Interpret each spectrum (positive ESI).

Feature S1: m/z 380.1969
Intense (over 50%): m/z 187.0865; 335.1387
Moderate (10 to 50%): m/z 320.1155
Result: C22H26N3O3+; most likely C22H25N3O3 as [M+H]+. No structure assigned. tR 6.6 min.
Annotated peaks: 335.1387 = C20H19N2O3+ (loss of C2H7N) | 320.1155 = C19H16N2O3+• | 187.0865 = C11H11N2O+

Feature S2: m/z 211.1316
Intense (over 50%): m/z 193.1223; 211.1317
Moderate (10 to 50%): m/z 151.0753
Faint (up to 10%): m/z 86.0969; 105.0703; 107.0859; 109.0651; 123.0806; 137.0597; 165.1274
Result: Formula C12H18O3 ([M+H]+), rings plus double bonds: 4. No structure assigned. tR 5.4 min.
Annotated peaks: 211.1317 = precursor | 193.1223 = C12H17O2+ (loss of H2O) | 165.1274 = C11H17O+ (loss of CH2O2) | 151.0753 = C9H11O2+ (loss of C3H8O) | 137.0597 = C8H9O2+ (loss of C4H10O) | 123.0806 = C8H11O+ (loss of C4H8O2) | 109.0651 = C7H9O+ | 107.0859 = C8H11+ | 105.0703 = C8H9+

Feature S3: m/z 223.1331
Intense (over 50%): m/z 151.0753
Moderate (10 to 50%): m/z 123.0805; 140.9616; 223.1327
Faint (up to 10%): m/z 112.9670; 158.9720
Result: The ion is C13H19O3+. tR 5.3 min.
Chance of each structure for C13H18O3 [M+H]+: 2-(hydroxymethyl)-2,7,8-trimethyl-3,4-dihydrochromen-6-ol, Cc1c(O)cc2c(c1C)OC(C)(CO)CC2 0.14 | 2-(hydroxymethyl)-2,5,8-trimethyl-3,4-dihydrochromen-6-ol, Cc1cc(O)c(C)c2c1OC(C)(CO)CC2 0.14 | 2-(hydroxymethyl)-2,5,7-trimethyl-3,4-dihydrochromen-6-ol, Cc1cc2c(c(C)c1O)CCC(C)(CO)O2 0.04 | none of these 0.68
Annotated peaks: 223.1327 = precursor | 151.0753 = C9H11O2+ (loss of C4H8O) | 123.0805 = C8H11O+

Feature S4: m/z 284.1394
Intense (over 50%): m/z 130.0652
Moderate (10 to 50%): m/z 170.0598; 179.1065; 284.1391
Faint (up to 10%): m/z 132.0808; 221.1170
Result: [M+H]+ of cyclo(L-Trp-L-Pro) (C16H17N3O2); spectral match. C12CCCN1C(=O)C(Cc1c[nH]c3ccccc13)NC2=O. Compound class: Organic acids and derivatives / Carboxylic acids and derivatives. tR 4.0 min.
Annotated peaks: 284.1391 = precursor | 170.0598 = C11H8NO+ | 132.0808 = C9H10N+ | 130.0652 = C9H8N+ indolylmethyl (quinolinium)

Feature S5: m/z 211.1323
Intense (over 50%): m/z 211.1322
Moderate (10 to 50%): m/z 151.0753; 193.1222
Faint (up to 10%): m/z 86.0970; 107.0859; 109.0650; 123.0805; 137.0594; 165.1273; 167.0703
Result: C12H19O3+ fits the precursor and fragments; [M+H]+ of C12H18O3. Structure not assigned. tR 5.5 min.
Annotated peaks: 211.1322 = precursor | 193.1222 = C12H17O2+ (loss of H2O) | 167.0703 = C9H11O3+ (loss of C3H8) | 165.1273 = C11H17O+ (loss of CH2O2) | 151.0753 = C9H11O2+ (loss of C3H8O) | 137.0594 = C8H9O2+ (loss of C4H10O) | 123.0805 = C8H11O+ (loss of C4H8O2) | 109.0650 = C7H9O+ | 107.0859 = C8H11+

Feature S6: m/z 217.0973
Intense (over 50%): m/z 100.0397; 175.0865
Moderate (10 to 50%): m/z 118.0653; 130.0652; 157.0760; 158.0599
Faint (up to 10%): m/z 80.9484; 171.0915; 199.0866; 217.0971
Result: The ion is C12H13N2O2+. Class: Indoles and derivatives. tR 3.8 min.
Annotated peaks: 217.0971 = precursor | 199.0866 = C12H11N2O+ (loss of H2O) | 175.0865 = C10H11N2O+ (loss of C2H2O) | 171.0915 = C11H11N2+ (loss of CH2O2) | 158.0599 = C10H8NO+ (loss of C2H5NO) | 157.0760 = C10H9N2+ (loss of C2H4O2) | 130.0652 = C9H8N+ (loss of C3H5NO2) | 118.0653 = C8H8N+ (loss of C4H5NO2) | 100.0397 = C4H6NO2+

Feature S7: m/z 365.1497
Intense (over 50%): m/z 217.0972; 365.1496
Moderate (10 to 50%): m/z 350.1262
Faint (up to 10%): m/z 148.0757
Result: C21H21N2O4+; most likely C21H20N2O4 as [M+H]+. No structure assigned. tR 6.7 min.
Chance of each structure for C21H20N2O4 [M+H]+: COc1ccccc1C=c1[nH]c(=O)c(=Cc2ccccc2OC)n(C)c1=O 0.08 | Nocazine G, COc1ccc(C=c2c(OC)nc(=Cc3ccc(O)cc3)c(=O)n2C)cc1 0.06 | COc1ccc(C=c2[nH]c(=O)c(=Cc3ccc(OC)cc3)nc2OC)cc1 (in silico) 0.04 | COc1ccc(C=c2nc(O)c(=Cc3ccc(OC)cc3)n(C)c2=O)cc1 (in silico) 0.03 | none of these 0.79
Annotated peaks: 365.1496 = precursor | 350.1262 = C20H18N2O4+• | 217.0972 = C12H13N2O2+ | 148.0757 = C9H10NO+

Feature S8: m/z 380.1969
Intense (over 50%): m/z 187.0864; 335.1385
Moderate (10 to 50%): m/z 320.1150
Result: C22H26N3O3+; most likely C22H25N3O3 as [M+H]+. No structure assigned. tR 6.8 min.
Annotated peaks: 335.1385 = C20H19N2O3+ (loss of C2H7N) | 320.1150 = C19H16N2O3+• | 187.0864 = C11H11N2O+

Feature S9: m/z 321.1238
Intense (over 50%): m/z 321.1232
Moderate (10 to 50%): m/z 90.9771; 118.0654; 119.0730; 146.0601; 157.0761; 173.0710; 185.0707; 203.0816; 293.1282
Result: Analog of Piperafizine B (O=c1[nH]c(=Cc2ccccc2)c(=O)[nH]c1=Cc1ccccc1); mass difference +30.0106, +CH2O. Formula C19H16N2O3, [M+H]+. The scaffold is a hypothesis. tR 6.2 min.
Annotated peaks: 321.1232 = precursor | 293.1282 = C18H17N2O2+ (loss of CO) | 203.0816 = C11H11N2O2+ | 185.0707 = C11H9N2O+ | 173.0710 = C10H9N2O+ | 157.0761 = C10H9N2+ | 146.0601 = C9H8NO+ | 119.0730 = C8H9N+• | 118.0654 = C8H8N+

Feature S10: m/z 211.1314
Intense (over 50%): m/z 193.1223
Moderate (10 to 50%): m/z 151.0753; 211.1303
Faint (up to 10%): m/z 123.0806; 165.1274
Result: No annotation. tR 5.0 min.

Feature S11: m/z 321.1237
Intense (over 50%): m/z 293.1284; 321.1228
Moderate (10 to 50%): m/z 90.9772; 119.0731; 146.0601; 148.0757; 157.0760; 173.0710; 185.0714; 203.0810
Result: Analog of Piperafizine B (O=c1[nH]c(=Cc2ccccc2)c(=O)[nH]c1=Cc1ccccc1); mass difference +30.0106, +CH2O. So [M+H]+ of C19H16N2O3. The formula is firmer than the structure. tR 6.0 min.
Annotated peaks: 321.1228 = precursor | 293.1284 = C18H17N2O2+ (loss of CO) | 203.0810 = C11H11N2O2+ | 185.0714 = C11H9N2O+ | 173.0710 = C10H9N2O+ | 157.0760 = C10H9N2+ | 148.0757 = C9H10NO+ | 146.0601 = C9H8NO+ | 119.0731 = C8H9N+•

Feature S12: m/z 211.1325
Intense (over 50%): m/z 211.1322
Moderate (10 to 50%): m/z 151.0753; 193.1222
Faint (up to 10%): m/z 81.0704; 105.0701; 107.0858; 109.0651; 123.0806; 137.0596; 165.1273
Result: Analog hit: 3,4-Dimethyl-5-pentyl-2-furanpropanoic acid | CCCCCc1oc(CCC(=O)O)c(C)c1C | [M+H]+ | delta -28.0313 | -C2H4. That gives C12H18O3 ([M+H]+). The scaffold is a hypothesis. tR 5.3 min.
Annotated peaks: 211.1322 = precursor | 193.1222 = C12H17O2+ (loss of H2O) | 165.1273 = C11H17O+ (loss of CH2O2) | 151.0753 = C9H11O2+ (loss of C3H8O) | 137.0596 = C8H9O2+ (loss of C4H10O) | 123.0806 = C8H11O+ (loss of C4H8O2) | 109.0651 = C7H9O+ | 107.0858 = C8H11+ | 105.0701 = C8H9+ | 81.0704 = C6H9+

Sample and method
Listed for the study as a whole: Streptomyces, Micromonospora, Actinomadura, Verrucosispora
Acquired on: Q Exactive
Time: 7 days
Medium: medium A1
Material: bacterial culture crude extract
Strain: PTE-047
Extract: ethyl acetate
Method: Q Exactive, C18, positive mode
Study: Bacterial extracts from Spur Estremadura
Keywords: Spur Estremadura, Bacteria, Marine bacteria
MassIVE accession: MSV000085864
